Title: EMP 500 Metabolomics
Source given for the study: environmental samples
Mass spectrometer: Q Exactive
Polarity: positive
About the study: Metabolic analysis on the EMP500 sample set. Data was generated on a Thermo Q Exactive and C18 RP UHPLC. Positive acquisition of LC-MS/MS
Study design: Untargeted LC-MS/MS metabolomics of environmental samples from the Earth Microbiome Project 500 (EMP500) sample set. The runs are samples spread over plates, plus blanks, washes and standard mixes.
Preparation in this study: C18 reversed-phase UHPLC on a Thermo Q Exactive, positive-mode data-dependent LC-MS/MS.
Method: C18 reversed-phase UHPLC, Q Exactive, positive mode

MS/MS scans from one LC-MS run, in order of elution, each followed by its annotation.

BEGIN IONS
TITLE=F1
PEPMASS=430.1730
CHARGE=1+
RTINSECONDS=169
70.0653 3 C4H8N+
99.0441 1
100.0756 2 C5H10NO+
101.0597 1
118.0862 4 C5H12NO2+
125.0960 1
130.0651 1
159.0417 2 C8H8NaO2+
198.0523 4 C10H9NNaO2+
227.1155 44 C12H16N2NaO+
228.0993 8 C12H15NNaO2+
228.1191 2
266.1260 19 C14H17N3NaO+
267.1063 2
273.1204 8 C13H18N2NaO3+
312.1310 1
384.1682 1
430.1736 100 C23H25N3NaO4+ (precursor)
END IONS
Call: C23H25N3NaO4+; most likely C23H25N3O4 as [M+Na]+. No structure assigned. (p = 0.95).
Chance of each structure for C23H25N3O4 [M+Na]+: O=C(Cc1ccccc1)NCCCC(NC(=O)Cc1c[nH]c2ccccc12)C(=O)O (in silico): 0.12; other: 0.88

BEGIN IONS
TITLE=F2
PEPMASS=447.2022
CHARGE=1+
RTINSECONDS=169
70.0654 100 C4H8N+
115.0866 29 C5H11N2O+
116.0706 6 C5H10NO2+
130.0651 51 C9H8N+
131.0686 2
133.0970 2
158.0601 14 C10H8NO+
227.1180 48 C14H15N2O+
228.1216 3
244.1446 1
254.1276 2
272.1389 30 C15H18N3O2+
273.1225 2
273.1438 1
290.1494 39 C15H20N3O3+
291.1524 3
411.1802 2
447.2020 5 C25H27N4O4+ (precursor)
END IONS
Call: C25H27N4O4+; most likely C25H26N4O4 as [M+H]+. No structure assigned. Likely class: Carboxylic acids and derivatives. (p = 0.99).
Chance of each structure for C25H26N4O4 [M+H]+: O=C(Cc1c[nH]c2ccccc12)NCCCC(NC(=O)Cc1c[nH]c2ccccc12)C(=O)O (in silico): 0.21; other: 0.79

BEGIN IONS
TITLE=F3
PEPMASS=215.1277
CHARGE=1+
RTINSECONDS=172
67.0545 5 C5H7+
81.0700 4 C6H9+
91.0541 12 C7H7+
93.0698 8 C7H9+
95.0855 15 C7H11+
101.0232 10
109.1011 10 C8H13+
119.0855 100 C9H11+ (C2H8O4 lost)
120.0888 4
123.0804 4
137.0960 92 C9H13O+ (C2H6O3 lost)
138.0993 4
147.0803 18 C10H11O+ (CH8O3 lost)
155.1064 5
165.0910 52 C10H13O2+ (CH6O2 lost)
183.1017 8 C10H15O3+ (CH4O lost)
197.1171 9
201.1119 37 C10H17O4+ (CH2 lost)
END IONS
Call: Level 3: related to the [M+H]+ ion of 10-Methoxy-10-oxodecanoic acid, COC(=O)CCCCCCCCC(=O)O, with -H2 (-2.0157 Da). So [M+H]+ of C11H18O4. Reads as two fewer hydrogens (one more ring or double bond). The scaffold is a hypothesis.
